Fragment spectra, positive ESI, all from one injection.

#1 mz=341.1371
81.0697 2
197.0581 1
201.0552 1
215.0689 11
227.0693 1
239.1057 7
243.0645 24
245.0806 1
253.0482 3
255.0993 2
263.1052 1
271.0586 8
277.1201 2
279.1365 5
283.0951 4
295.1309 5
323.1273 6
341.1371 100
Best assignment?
Composition C20H21O5+; not identified further. Estimated probability 0.99. Elutes at 8.6 min.
Peaks:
- 81.0697 C6H9+
- 197.0581 C13H9O2+
- 215.0689 C13H11O3+
- 227.0693 C14H11O3+
- 239.1057 C16H15O2+
- 243.0645 C14H11O4+ (C6H10O lost)
- 245.0806 C14H13O4+ (C6H8O lost)
- 253.0482 C15H9O4+ (C5H12O lost)
- 263.1052 C18H15O2+ (C2H6O3 lost)
- 271.0586 C15H11O5+ (C5H10 lost)
- 277.1201 C19H17O2+ (CH2O2 + H2O lost)
- 279.1365 C19H19O2+ (CH2O3 lost)
- 283.0951 C17H15O4+ (C3H6O lost)
- 295.1309 C19H19O3+ (CH2O2 lost)
- 323.1273 C20H19O4+ (H2O lost)
- 341.1371 precursor

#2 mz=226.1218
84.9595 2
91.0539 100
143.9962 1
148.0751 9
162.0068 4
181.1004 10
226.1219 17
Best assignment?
Composition C15H16NO+; not identified further. Estimated probability 1.00. Elutes at 9.0 min.
Peaks:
- 91.0539 C7H7+
- 148.0751 C9H10NO+ (C6H6 lost)
- 181.1004 C14H13+ (CH3NO lost)
- 226.1219 precursor

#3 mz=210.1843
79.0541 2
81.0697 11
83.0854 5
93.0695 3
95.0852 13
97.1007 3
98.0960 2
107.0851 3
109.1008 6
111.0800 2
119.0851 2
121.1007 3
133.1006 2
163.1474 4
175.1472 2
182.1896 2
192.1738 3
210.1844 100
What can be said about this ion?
Composition C13H24NO+; not identified further. Estimated probability 1.00. Elutes at 9.0 min.
Peaks:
- 79.0541 C6H7+
- 81.0697 C6H9+
- 83.0854 C6H11+
- 93.0695 C7H9+
- 95.0852 C7H11+
- 97.1007 C7H13+
- 98.0960 C6H12N+
- 107.0851 C8H11+
- 109.1008 C8H13+
- 111.0800 C7H11O+ (C6H13N lost)
- 121.1007 C9H13+ (C4H11NO lost)
- 133.1006 C10H13+ (C3H11NO lost)
- 163.1474 C12H19+ (CH5NO lost)
- 175.1472 C13H19+ (H2O + NH3 lost)
- 182.1896 C12H24N+ (CO lost)
- 192.1738 C13H22N+ (H2O lost)
- 210.1844 precursor

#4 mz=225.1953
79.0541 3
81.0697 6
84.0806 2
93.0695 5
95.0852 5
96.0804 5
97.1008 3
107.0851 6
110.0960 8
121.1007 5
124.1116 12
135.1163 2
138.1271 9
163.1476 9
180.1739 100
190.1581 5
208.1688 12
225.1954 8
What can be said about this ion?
Likely formula C13H24N2O ([M+H]+, ion C13H25N2O+). Estimated probability 0.73. Elutes at 8.2 min.
Peaks:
- 81.0697 C6H9+
- 93.0695 C7H9+
- 95.0852 C7H11+
- 96.0804 C6H10N+
- 107.0851 C8H11+
- 110.0960 C7H12N+
- 121.1007 C9H13+
- 124.1116 C8H14N+
- 138.1271 C9H16N+ (C4H9NO lost)
- 163.1476 C12H19+ (CH6N2O lost)
- 180.1739 C12H22N+ (CH3NO lost)
- 190.1581 C13H20N+ (H2O + NH3 lost)
- 208.1688 C13H22NO+ (NH3 lost)
- 225.1954 precursor

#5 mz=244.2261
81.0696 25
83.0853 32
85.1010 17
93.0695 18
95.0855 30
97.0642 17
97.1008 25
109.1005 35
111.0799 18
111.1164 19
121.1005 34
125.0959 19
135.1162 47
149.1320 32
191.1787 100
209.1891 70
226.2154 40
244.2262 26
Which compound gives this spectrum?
Composition C14H30NO2+; not identified further. Estimated probability 1.00. Elutes at 8.3 min.
Peaks:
- 81.0696 C6H9+
- 83.0853 C6H11+
- 85.1010 C6H13+
- 93.0695 C7H9+
- 95.0855 C7H11+
- 97.0642 C6H9O+
- 97.1008 C7H13+
- 109.1005 C8H13+
- 111.0799 C7H11O+
- 111.1164 C8H15+
- 121.1005 C9H13+
- 125.0959 C8H13O+
- 149.1320 C11H17+ (C3H13NO2 lost)
- 191.1787 C14H23+ (2 H2O + NH3 lost)
- 209.1891 C14H25O+ (H2O + NH3 lost)
- 226.2154 C14H28NO+ (H2O lost)
- 244.2262 precursor

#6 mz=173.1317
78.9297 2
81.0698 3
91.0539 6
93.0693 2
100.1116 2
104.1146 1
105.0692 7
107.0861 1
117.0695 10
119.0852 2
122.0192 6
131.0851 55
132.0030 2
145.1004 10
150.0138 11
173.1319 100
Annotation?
Composition C13H17+; not identified further. Estimated probability 0.99. Elutes at 9.1 min.
Peaks:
- 81.0698 C6H9+ (C7H8 lost)
- 91.0539 C7H7+ (C6H10 lost)
- 105.0692 C8H9+ (C5H8 lost)
- 117.0695 C9H9+ (C4H8 lost)
- 119.0852 C9H11+ (C4H6 lost)
- 131.0851 C10H11+ (C3H6 lost)
- 145.1004 C11H13+ (C2H4 lost)
- 173.1319 precursor
Chance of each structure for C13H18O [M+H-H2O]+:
- 10-tetracyclo[6.4.0.04,12.05,9]dodec-10-enylmethanol, OCC1=CC2C3CCC2C2CCC3C12 (0.05)
- 2,3,4,5,6,7,8,9-octahydro-1H-fluoren-9-ol, OC1C2=C(CCCC2)C2=C1CCCC2 (0.05)
- none of these (0.90)

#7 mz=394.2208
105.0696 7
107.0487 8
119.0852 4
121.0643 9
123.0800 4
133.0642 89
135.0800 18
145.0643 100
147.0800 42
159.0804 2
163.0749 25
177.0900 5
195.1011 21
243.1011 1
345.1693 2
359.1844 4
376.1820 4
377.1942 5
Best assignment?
Likely formula C21H28O6 ([M+NH4]+, ion C21H32NO6+). Estimated probability 0.99. Elutes at 8.2 min.
Peaks:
- 105.0696 C8H9+
- 107.0487 C7H7O+
- 119.0852 C9H11+
- 121.0643 C8H9O+
- 123.0800 C8H11O+
- 133.0642 C9H9O+
- 135.0800 C9H11O+
- 145.0643 C10H9O+
- 147.0800 C10H11O+
- 163.0749 C10H11O2+
- 177.0900 C11H13O2+
- 195.1011 C11H15O3+
- 359.1844 C21H27O5+ (H2O + NH3 lost)
- 377.1942 C21H29O6+ (NH3 lost)

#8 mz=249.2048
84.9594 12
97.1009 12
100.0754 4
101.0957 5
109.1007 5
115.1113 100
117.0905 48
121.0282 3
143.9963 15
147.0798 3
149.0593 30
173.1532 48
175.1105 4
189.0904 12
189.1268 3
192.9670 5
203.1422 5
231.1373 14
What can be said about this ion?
Likely formula C13H28O4 ([M+H]+, ion C13H29O4+). Estimated probability 0.93. Elutes at 8.0 min.
Peaks:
- 97.1009 C7H13+
- 101.0957 C6H13O+
- 109.1007 C8H13+
- 115.1113 C7H15O+
- 117.0905 C6H13O2+
- 173.1532 C10H21O2+ (C3H8O2 lost)

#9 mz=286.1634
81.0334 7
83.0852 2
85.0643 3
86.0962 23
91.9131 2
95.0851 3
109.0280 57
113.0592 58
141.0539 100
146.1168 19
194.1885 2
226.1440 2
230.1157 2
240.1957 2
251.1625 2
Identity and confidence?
Likely formula C14H23NO5 ([M+H]+, ion C14H24NO5+). Estimated probability 0.95. Elutes at 7.6 min.
Peaks:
- 81.0334 C5H5O+
- 86.0962 C5H12N+
- 109.0280 C6H5O2+
- 113.0592 C6H9O2+
- 141.0539 C7H9O3+
- 146.1168 C7H16NO2+

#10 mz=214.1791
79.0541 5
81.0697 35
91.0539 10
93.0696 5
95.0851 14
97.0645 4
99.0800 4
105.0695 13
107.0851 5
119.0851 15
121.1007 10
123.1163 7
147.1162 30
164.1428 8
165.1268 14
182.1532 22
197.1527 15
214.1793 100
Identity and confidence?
Composition C12H24NO2+; not identified further. Estimated probability 1.00. Elutes at 7.6 min.
Peaks:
- 79.0541 C6H7+
- 81.0697 C6H9+
- 91.0539 C7H7+
- 93.0696 C7H9+
- 95.0851 C7H11+
- 97.0645 C6H9O+
- 99.0800 C6H11O+
- 105.0695 C8H9+
- 107.0851 C8H11+
- 119.0851 C9H11+ (C3H13NO2 lost)
- 121.1007 C9H13+ (C3H11NO2 lost)
- 123.1163 C9H15+ (C3H9NO2 lost)
- 147.1162 C11H15+ (CH9NO2 lost)
- 164.1428 C11H18N+ (CH6O2 lost)
- 165.1268 C11H17O+ (CH7NO lost)
- 182.1532 C11H20NO+ (CH4O lost)
- 197.1527 C12H21O2+ (NH3 lost)
- 214.1793 precursor

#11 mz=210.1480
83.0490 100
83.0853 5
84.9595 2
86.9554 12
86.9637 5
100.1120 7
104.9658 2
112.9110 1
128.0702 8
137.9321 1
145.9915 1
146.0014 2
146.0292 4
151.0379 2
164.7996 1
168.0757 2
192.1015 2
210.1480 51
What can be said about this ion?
Composition C12H20NO2+; not identified further. Estimated probability 1.00. Elutes at 8.3 min.
Peaks:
- 83.0490 C5H7O+
- 83.0853 C6H11+
- 100.1120 C6H14N+
- 128.0702 C6H10NO2+ (C6H10 lost)
- 210.1480 precursor

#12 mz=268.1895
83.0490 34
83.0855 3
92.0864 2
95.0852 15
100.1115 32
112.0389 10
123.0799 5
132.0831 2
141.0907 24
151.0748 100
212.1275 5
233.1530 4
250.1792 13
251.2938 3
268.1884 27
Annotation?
Composition C15H26NO3+; not identified further. Estimated probability 0.99. Elutes at 7.9 min.
Peaks:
- 83.0490 C5H7O+
- 95.0852 C7H11+
- 100.1115 C6H14N+
- 112.0389 C5H6NO2+
- 123.0799 C8H11O+
- 141.0907 C8H13O2+
- 151.0748 C9H11O2+
- 212.1275 C11H18NO3+ (C4H8 lost)
- 250.1792 C15H24NO2+ (H2O lost)
- 268.1884 precursor

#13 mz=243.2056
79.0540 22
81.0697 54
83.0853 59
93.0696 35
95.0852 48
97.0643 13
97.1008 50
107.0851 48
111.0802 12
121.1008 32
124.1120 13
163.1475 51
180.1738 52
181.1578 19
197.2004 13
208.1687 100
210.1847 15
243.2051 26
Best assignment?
Likely formula C13H23NO2 ([M+NH4]+, ion C13H27N2O2+). Estimated probability 0.70. Elutes at 7.7 min.
Peaks:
- 79.0540 C6H7+
- 81.0697 C6H9+
- 83.0853 C6H11+
- 93.0696 C7H9+
- 95.0852 C7H11+
- 97.0643 C6H9O+
- 97.1008 C7H13+
- 107.0851 C8H11+
- 111.0802 C7H11O+
- 121.1008 C9H13+
- 124.1120 C8H14N+
- 163.1475 C12H19+ (CH8N2O2 lost)
- 180.1738 C12H22N+ (CH5NO2 lost)
- 181.1578 C12H21O+ (CH6N2O lost)
- 197.2004 C12H25N2+ (CH2O2 lost)
- 208.1687 C13H22NO+ (H2O + NH3 lost)
- 243.2051 precursor
Chance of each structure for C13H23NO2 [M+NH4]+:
- 12-cyanododecanoic acid, N#CCCCCCCCCCCCC(=O)O (0.32)
- none of these (0.68)

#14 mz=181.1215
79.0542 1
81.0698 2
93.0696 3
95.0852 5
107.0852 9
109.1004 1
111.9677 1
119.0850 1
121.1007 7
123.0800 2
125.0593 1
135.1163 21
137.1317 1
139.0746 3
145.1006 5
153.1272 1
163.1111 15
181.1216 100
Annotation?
[M+H]+ of Dihydroactinidiolide (C11H16O2); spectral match. CC1(C)CCCC2(C)OC(=O)C=C12. Elutes at 7.8 min.
Peaks:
- 81.0698 C6H9+
- 93.0696 C7H9+ (C4H8O2 lost)
- 95.0852 C7H11+ (C4H6O2 lost)
- 107.0852 C8H11+ (C3H6O2 lost)
- 109.1004 C8H13+ (C3H4O2 lost)
- 119.0850 C9H11+ (C2H6O2 lost)
- 121.1007 C9H13+ (C2H4O2 lost)
- 123.0800 C8H11O+ (C3H6O lost)
- 125.0593 C7H9O2+ (C4H8 lost)
- 135.1163 C10H15+ (CH2O2 lost)
- 137.1317 C10H17+ (CO2 lost)
- 139.0746 C8H11O2+ (C3H6 lost)
- 145.1006 C11H13+ (2 H2O lost)
- 153.1272 C10H17O+ (CO lost)
- 163.1111 C11H15O+ (H2O lost)
- 181.1216 precursor

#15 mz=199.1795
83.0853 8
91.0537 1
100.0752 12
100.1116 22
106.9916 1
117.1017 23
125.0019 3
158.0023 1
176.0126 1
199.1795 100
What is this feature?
Likely formula C11H22N2O ([M+H]+, ion C11H23N2O+). Estimated probability 0.92. Elutes at 7.5 min.
Peaks:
- 83.0853 C6H11+
- 100.0752 C5H10NO+ (C6H13N lost)
- 100.1116 C6H14N+ (C5H9NO lost)
- 117.1017 C5H13N2O+ (C6H10 lost)
- 199.1795 precursor

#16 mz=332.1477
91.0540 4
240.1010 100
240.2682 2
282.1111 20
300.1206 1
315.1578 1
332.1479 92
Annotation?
Best ion formula, uncertain: C18H22NO5+. Estimated probability 0.84. Elutes at 9.0 min.
Peaks:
- 240.1010 C15H14NO2+ (C3H8O3 lost)
- 282.1111 C17H16NO3+ (CH6O2 lost)
- 332.1479 precursor
Chance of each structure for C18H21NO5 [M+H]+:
- COC(=O)C1=C(C)NC(C)=C(C(=O)OC)C1c1ccc(OC)cc1 (0.14)
- none of these (0.86)

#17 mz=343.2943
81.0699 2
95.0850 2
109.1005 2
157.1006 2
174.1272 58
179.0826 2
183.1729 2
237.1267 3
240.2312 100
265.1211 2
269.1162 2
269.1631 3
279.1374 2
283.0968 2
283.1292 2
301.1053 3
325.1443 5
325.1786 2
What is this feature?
Composition C19H39N2O3+; not identified further. Estimated probability 0.99. Elutes at 8.5 min.
Peaks:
- 174.1272 C12H16N+
- 240.2312 C15H30NO+

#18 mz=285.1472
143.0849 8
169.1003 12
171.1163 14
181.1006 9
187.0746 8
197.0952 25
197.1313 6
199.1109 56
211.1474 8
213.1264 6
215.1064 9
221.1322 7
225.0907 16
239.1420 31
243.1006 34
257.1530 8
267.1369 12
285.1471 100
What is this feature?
Composition C18H21O3+; not identified further. Estimated probability 0.99. Elutes at 8.9 min.
Peaks:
- 143.0849 C11H11+
- 169.1003 C13H13+
- 171.1163 C13H15+
- 181.1006 C14H13+
- 187.0746 C12H11O2+ (C6H10O lost)
- 197.0952 C14H13O+ (C4H8O2 lost)
- 197.1313 C15H17+ (C3H4O3 lost)
- 199.1109 C14H15O+ (C4H6O2 lost)
- 211.1474 C16H19+ (C2H2O3 lost)
- 213.1264 C15H17O+ (C3H4O2 lost)
- 215.1064 C14H15O2+ (C4H6O lost)
- 221.1322 C17H17+ (CH2O2 + H2O lost)
- 225.0907 C15H13O2+ (C3H8O lost)
- 239.1420 C17H19O+ (CH2O2 lost)
- 243.1006 C15H15O3+ (C3H6 lost)
- 257.1530 C17H21O2+ (CO lost)
- 267.1369 C18H19O2+ (H2O lost)
- 285.1471 precursor

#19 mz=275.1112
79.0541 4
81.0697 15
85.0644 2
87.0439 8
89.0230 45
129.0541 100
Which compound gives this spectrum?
Best ion formula, uncertain: C12H19O7+. Another ion of the same compound would help confirm this. Estimated probability 0.77. Elutes at 8.5 min.
Peaks:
- 81.0697 C6H9+
- 87.0439 C4H7O2+
- 89.0230 C3H5O3+
- 129.0541 C6H9O3+

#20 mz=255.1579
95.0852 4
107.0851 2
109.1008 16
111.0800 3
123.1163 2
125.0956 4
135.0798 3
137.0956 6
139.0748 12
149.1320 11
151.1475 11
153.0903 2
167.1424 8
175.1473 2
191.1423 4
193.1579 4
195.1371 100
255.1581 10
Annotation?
Composition C14H23O4+; not identified further. Estimated probability 0.99. Elutes at 8.4 min.
Peaks:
- 95.0852 C7H11+
- 109.1008 C8H13+
- 137.0956 C9H13O+
- 139.0748 C8H11O2+
- 149.1320 C11H17+
- 151.1475 C11H19+
- 167.1424 C11H19O+ (C3H4O3 lost)
- 191.1423 C13H19O+ (CH2O2 + H2O lost)
- 195.1371 C12H19O2+ (C2H4O2 lost)
- 255.1581 precursor

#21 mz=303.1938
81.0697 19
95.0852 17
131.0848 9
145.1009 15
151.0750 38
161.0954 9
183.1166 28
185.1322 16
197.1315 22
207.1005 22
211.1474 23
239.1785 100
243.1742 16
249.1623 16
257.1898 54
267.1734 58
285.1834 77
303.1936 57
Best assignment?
Composition C19H27O3+; not identified further. Estimated probability 1.00. Elutes at 8.2 min.
Peaks:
- 81.0697 C6H9+
- 95.0852 C7H11+
- 131.0848 C10H11+
- 145.1009 C11H13+
- 151.0750 C9H11O2+
- 161.0954 C11H13O+
- 183.1166 C14H15+
- 185.1322 C14H17+
- 197.1315 C15H17+
- 207.1005 C12H15O3+ (C7H12 lost)
- 211.1474 C16H19+ (C3H8O3 lost)
- 239.1785 C18H23+ (CH2O2 + H2O lost)
- 243.1742 C17H23O+ (C2H4O2 lost)
- 249.1623 C19H21+ (3 H2O lost)
- 257.1898 C18H25O+ (CH2O2 lost)
- 267.1734 C19H23O+ (2 H2O lost)
- 285.1834 C19H25O2+ (H2O lost)
- 303.1936 precursor
Chance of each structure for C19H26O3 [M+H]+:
- CC12CCCC3(OC1=O)C2CCC12CC(=O)C(CCC13C)C2 (0.04)
- CC1=CCCC2OC2CCC(C)=CC2OC(=O)C(C)=C2CC1 (0.04)
- C=C1C2C3(C)CCCC2(COC3=O)C2CCC3CC12CC3O (0.03)
- none of these (0.89)

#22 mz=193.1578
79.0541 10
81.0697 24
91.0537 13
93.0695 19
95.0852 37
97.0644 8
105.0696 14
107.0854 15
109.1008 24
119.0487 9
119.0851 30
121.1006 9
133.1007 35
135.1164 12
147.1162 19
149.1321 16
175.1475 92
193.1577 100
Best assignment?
Composition C13H21O+; not identified further. May be an in-source fragment. Estimated probability 1.00. Elutes at 8.2 min.
Peaks:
- 79.0541 C6H7+
- 81.0697 C6H9+
- 91.0537 C7H7+
- 93.0695 C7H9+
- 95.0852 C7H11+ (C6H10O lost)
- 97.0644 C6H9O+ (C7H12 lost)
- 105.0696 C8H9+ (C5H12O lost)
- 107.0854 C8H11+ (C5H10O lost)
- 109.1008 C8H13+ (C5H8O lost)
- 119.0851 C9H11+ (C4H10O lost)
- 121.1006 C9H13+ (C4H8O lost)
- 133.1007 C10H13+ (C3H8O lost)
- 135.1164 C10H15+ (C3H6O lost)
- 147.1162 C11H15+ (C2H6O lost)
- 149.1321 C11H17+ (C2H4O lost)
- 175.1475 C13H19+ (H2O lost)
- 193.1577 precursor

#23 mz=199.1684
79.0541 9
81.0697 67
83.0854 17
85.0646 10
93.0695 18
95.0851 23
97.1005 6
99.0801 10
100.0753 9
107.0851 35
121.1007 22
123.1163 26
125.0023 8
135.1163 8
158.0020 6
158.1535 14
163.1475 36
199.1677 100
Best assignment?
Composition C12H23O2+; not identified further. Estimated probability 1.00. Elutes at 8.6 min.
Peaks:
- 79.0541 C6H7+
- 81.0697 C6H9+
- 83.0854 C6H11+
- 85.0646 C5H9O+
- 93.0695 C7H9+
- 95.0851 C7H11+
- 97.1005 C7H13+
- 99.0801 C6H11O+
- 107.0851 C8H11+ (C4H12O2 lost)
- 121.1007 C9H13+ (C3H10O2 lost)
- 123.1163 C9H15+ (C3H8O2 lost)
- 135.1163 C10H15+ (C2H8O2 lost)
- 163.1475 C12H19+ (2 H2O lost)
- 199.1677 precursor

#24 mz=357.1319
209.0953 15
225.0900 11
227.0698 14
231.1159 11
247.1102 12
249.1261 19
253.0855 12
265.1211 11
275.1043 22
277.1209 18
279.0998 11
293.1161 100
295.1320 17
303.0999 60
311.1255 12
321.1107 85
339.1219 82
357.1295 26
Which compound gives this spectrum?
Composition C20H21O6+; not identified further. Estimated probability 1.00. Elutes at 7.6 min.
Peaks:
- 209.0953 C15H13O+
- 225.0900 C15H13O2+
- 227.0698 C14H11O3+
- 231.1159 C18H15+
- 247.1102 C18H15O+
- 249.1261 C18H17O+
- 253.0855 C16H13O3+
- 265.1211 C18H17O2+ (C2H4O4 lost)
- 277.1209 C19H17O2+ (CH4O4 lost)
- 279.0998 C18H15O3+ (C2H6O3 lost)
- 293.1161 C19H17O3+ (CH2O2 + H2O lost)
- 295.1320 C19H19O3+ (CH2O3 lost)
- 303.0999 C20H15O3+ (3 H2O lost)
- 311.1255 C19H19O4+ (CH2O2 lost)
- 321.1107 C20H17O4+ (2 H2O lost)
- 339.1219 C20H19O5+ (H2O lost)
- 357.1295 precursor

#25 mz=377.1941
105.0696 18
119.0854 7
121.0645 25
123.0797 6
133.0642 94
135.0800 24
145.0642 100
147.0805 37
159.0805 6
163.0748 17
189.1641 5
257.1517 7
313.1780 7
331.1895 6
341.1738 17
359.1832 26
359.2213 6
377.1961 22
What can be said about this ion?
Likely formula C21H28O6 ([M+H]+, ion C21H29O6+). Estimated probability 0.76. Elutes at 8.5 min.
Peaks:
- 105.0696 C8H9+
- 119.0854 C9H11+
- 121.0645 C8H9O+
- 123.0797 C8H11O+
- 133.0642 C9H9O+
- 135.0800 C9H11O+
- 145.0642 C10H9O+
- 147.0805 C10H11O+
- 159.0805 C11H11O+
- 163.0748 C10H11O2+
- 257.1517 C17H21O2+
- 313.1780 C20H25O3+ (CH2O2 + H2O lost)
- 331.1895 C20H27O4+ (CH2O2 lost)
- 341.1738 C21H25O4+ (2 H2O lost)
- 359.1832 C21H27O5+ (H2O lost)
- 377.1961 precursor

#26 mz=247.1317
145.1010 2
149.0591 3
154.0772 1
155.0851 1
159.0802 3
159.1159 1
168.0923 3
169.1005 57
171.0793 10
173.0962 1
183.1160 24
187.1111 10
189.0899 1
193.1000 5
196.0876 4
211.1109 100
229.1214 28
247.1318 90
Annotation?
Composition C15H19O3+; not identified further. Estimated probability 1.00. Elutes at 8.6 min.
Peaks:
- 169.1005 C13H13+ (C2H6O3 lost)
- 171.0793 C12H11O+ (C3H8O2 lost)
- 183.1160 C14H15+ (CH2O2 + H2O lost)
- 187.1111 C13H15O+ (C2H4O2 lost)
- 193.1000 C15H13+ (3 H2O lost)
- 211.1109 C15H15O+ (2 H2O lost)
- 229.1214 C15H17O2+ (H2O lost)
- 247.1318 precursor

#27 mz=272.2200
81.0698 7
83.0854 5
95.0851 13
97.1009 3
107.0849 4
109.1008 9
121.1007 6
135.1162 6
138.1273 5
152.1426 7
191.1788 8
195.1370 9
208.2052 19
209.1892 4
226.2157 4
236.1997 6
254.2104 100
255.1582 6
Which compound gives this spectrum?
Likely formula C15H29NO3 ([M+H]+, ion C15H30NO3+). Estimated probability 0.98. Elutes at 8.8 min.
Peaks:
- 81.0698 C6H9+
- 83.0854 C6H11+
- 95.0851 C7H11+
- 109.1008 C8H13+
- 121.1007 C9H13+
- 135.1162 C10H15+
- 138.1273 C9H16N+
- 152.1426 C10H18N+
- 191.1788 C14H23+ (CH7NO3 lost)
- 195.1370 C12H19O2+ (C3H11NO lost)
- 208.2052 C14H26N+ (CH2O2 + H2O lost)
- 236.1997 C15H26NO+ (2 H2O lost)
- 254.2104 C15H28NO2+ (H2O lost)
Chance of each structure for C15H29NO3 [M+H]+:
- 15-amino-15-oxopentadecanoic acid, NC(=O)CCCCCCCCCCCCCC(=O)O (in silico) (0.16)
- none of these (0.84)

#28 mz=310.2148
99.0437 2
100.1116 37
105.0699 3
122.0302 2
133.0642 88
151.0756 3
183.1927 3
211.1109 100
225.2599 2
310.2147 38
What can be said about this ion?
Likely formula C21H27NO ([M+H]+, ion C21H28NO+). Estimated probability 0.95. Elutes at 7.9 min.
Peaks:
- 100.1116 C6H14N+
- 133.0642 C9H9O+
- 211.1109 C15H15O+ (C6H13N lost)
- 310.2147 precursor

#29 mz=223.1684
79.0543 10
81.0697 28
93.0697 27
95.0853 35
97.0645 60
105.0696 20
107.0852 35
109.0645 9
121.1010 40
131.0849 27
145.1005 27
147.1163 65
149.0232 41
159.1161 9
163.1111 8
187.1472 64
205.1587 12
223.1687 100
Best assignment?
Composition C14H23O2+; not identified further. Estimated probability 1.00. Elutes at 9.1 min.
Peaks:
- 79.0543 C6H7+
- 81.0697 C6H9+
- 93.0697 C7H9+
- 95.0853 C7H11+
- 97.0645 C6H9O+
- 105.0696 C8H9+
- 107.0852 C8H11+
- 109.0645 C7H9O+
- 121.1010 C9H13+
- 145.1005 C11H13+ (C3H10O2 lost)
- 147.1163 C11H15+ (C3H8O2 lost)
- 159.1161 C12H15+ (C2H8O2 lost)
- 163.1111 C11H15O+ (C3H8O lost)
- 187.1472 C14H19+ (2 H2O lost)
- 205.1587 C14H21O+ (H2O lost)
- 223.1687 precursor

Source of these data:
Source given for the study: environmental samples
Instrument: Q Exactive
Extract: solid phase extraction (PPL), methanol
Setting: Amazon rain-forest soil
Material: soil dissolved organic matter
Method: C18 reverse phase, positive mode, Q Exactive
Dataset: Soil DOM
Repository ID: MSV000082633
